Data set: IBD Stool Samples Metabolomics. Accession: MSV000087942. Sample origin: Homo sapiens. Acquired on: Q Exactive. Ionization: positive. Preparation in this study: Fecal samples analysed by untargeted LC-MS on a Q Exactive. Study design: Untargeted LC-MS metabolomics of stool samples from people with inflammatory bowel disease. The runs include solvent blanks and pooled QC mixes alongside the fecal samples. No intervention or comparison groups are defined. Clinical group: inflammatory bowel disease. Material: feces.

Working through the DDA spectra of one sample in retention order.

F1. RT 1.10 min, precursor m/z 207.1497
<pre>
m/z 72.0811: 37 C4H10N+
m/z 91.0543: 12 C7H7+
m/z 120.0811: 14 C8H10N+ (loss of C4H9NO)
m/z 190.1231: 100 C12H16NO+ (loss of NH3)
m/z 191.1265: 13
m/z 207.1496: 31 C12H19N2O+ (precursor)
</pre>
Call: Ion C12H19N2O+, likely [M+H]+ of C12H18N2O; structure open. Class: Benzene and substituted derivatives.
Ranked candidates for C12H18N2O [M+H]+: N-(4-aminobutyl)-2-phenylacetamide, NCCCCNC(=O)Cc1ccccc1 (in silico): 0.22 | other: 0.78

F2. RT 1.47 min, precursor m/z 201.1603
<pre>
m/z 72.0812: 9 C4H10N+
m/z 84.0447: 9 C4H6NO+
m/z 86.0966: 84 C5H12N+
m/z 114.0916: 49 C6H12NO+ (loss of C4H9NO)
m/z 115.9798: 19
m/z 128.1074: 56 C7H14NO+ (loss of C3H7NO)
m/z 128.1438: 12 C8H18N+ (loss of C2H3NO2)
m/z 128.9511: 9
m/z 131.1183: 57 C6H15N2O+ (loss of C4H6O)
m/z 131.9745: 61
m/z 132.9701: 21
m/z 142.1230: 41 C8H16NO+ (loss of C2H5NO)
m/z 145.1339: 100 C7H17N2O+ (loss of C3H4O)
m/z 149.9853: 22
m/z 150.9803: 8
m/z 155.9753: 9
m/z 159.1495: 34 C8H19N2O+ (loss of C2H2O)
m/z 159.9697: 21
m/z 160.9646: 12
m/z 177.9568: 16
m/z 177.9802: 17
m/z 201.1601: 37 C10H21N2O2+ (precursor)
</pre>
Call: Ion C10H21N2O2+, likely [M+H]+ of C10H20N2O2; structure open.

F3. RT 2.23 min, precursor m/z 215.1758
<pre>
m/z 59.9601: 4
m/z 72.0811: 10 C4H10N+
m/z 80.9480: 39
m/z 82.0246: 4
m/z 83.0493: 5
m/z 86.0966: 57 C5H12N+
m/z 90.9767: 7
m/z 100.0756: 4 C5H10NO+
m/z 100.1122: 9 C6H14N+
m/z 108.8694: 4
m/z 111.0803: 5
m/z 128.1073: 54 C7H14NO+ (loss of C4H9NO)
m/z 142.1232: 7 C8H16NO+ (loss of C3H7NO)
m/z 145.1339: 100 C7H17N2O+ (loss of C4H6O)
m/z 146.1372: 6
m/z 156.1386: 10 C9H18NO+ (loss of C2H5NO)
m/z 173.1652: 13 C9H21N2O+ (loss of C2H2O)
m/z 176.9392: 5
m/z 192.9777: 5
m/z 195.8219: 5
m/z 198.0024: 4
m/z 215.1759: 22 C11H23N2O2+ (precursor)
</pre>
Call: Level 3: related to the [M+H]+ ion of a known compound, CCC(=O)NCCCCCNC(C)=O, with +CH2 (+14.0157 Da). 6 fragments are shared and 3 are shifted. That gives C11H22N2O2 ([M+H]+). The link is tentative.

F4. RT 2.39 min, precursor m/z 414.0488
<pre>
m/z 57.0340: 7 C3H5O+
m/z 70.0655: 12
m/z 85.0286: 100 C4H5O2+
m/z 86.0320: 6
m/z 86.0965: 10
m/z 90.9770: 6
m/z 121.0054: 18 C4H6ClO2+
m/z 145.0056: 13 C6H6ClO2+
m/z 162.0316: 7 C6H9ClNO2+
m/z 163.0158: 18 C6H8ClO3+
m/z 180.9820: 19 C6H7Cl2O2+
m/z 181.0268: 6 C6H10ClO4+
m/z 182.9792: 6
m/z 198.9929: 93 C6H9Cl2O3+
m/z 199.9953: 6
m/z 200.9898: 26
m/z 216.0194: 8 C6H12Cl2NO3+
m/z 226.7688: 6
m/z 229.1545: 17
m/z 352.2235: 6
m/z 361.8711: 7
m/z 378.1591: 7
</pre>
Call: Composition C12H23Cl3NO8+; not identified further. Class: Organooxygen compounds.

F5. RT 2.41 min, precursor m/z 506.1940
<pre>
m/z 70.0656: 6 C4H8N+
m/z 86.0967: 9 C5H12N+
m/z 91.8877: 11
m/z 91.8905: 14
m/z 119.0733: 21 C8H9N+•
m/z 120.0811: 6 C8H10N+
m/z 121.0650: 7 C8H9O+
m/z 136.0761: 19 C8H10NO+
m/z 146.0603: 7 C9H8NO+
m/z 161.8017: 5
m/z 173.0504: 6
m/z 221.0811: 18 C12H13O4+
m/z 254.1176: 13 C16H16NO2+
m/z 269.1284: 37 C16H17N2O2+
m/z 270.1316: 10
m/z 277.1144: 7
m/z 298.1073: 11 C17H16NO4+
m/z 315.1342: 100 C17H19N2O4+
m/z 316.1378: 18
m/z 425.9226: 7
m/z 434.9287: 6
m/z 461.1712: 8 C26H25N2O6+ (loss of CH3NO)
</pre>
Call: Ion C27H28N3O7+, likely [M+H]+ of C27H27N3O7; structure open. Class: Carboxylic acids and derivatives.
